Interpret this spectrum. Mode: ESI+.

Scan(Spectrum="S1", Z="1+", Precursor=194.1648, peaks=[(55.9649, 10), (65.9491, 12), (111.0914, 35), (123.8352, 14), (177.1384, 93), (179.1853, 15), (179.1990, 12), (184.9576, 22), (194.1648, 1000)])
Likely formula C11H19N3 ([M+H]+, ion C11H20N3+). Confidence 0.93. Observed at 2.7 min.
Peaks:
111.0914 C6H11N2+ (loss of C5H9N)
177.1384 C11H17N2+ (loss of NH3)
194.1648 precursor

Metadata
Sample: run type: pooled QC; method: positive ionization, MS/MS, C18 HPLC-HRMS
Data set: Comparative metabolomics with Metaboseek reveals functions of peroxisomal alpha-oxidation in C. elegans
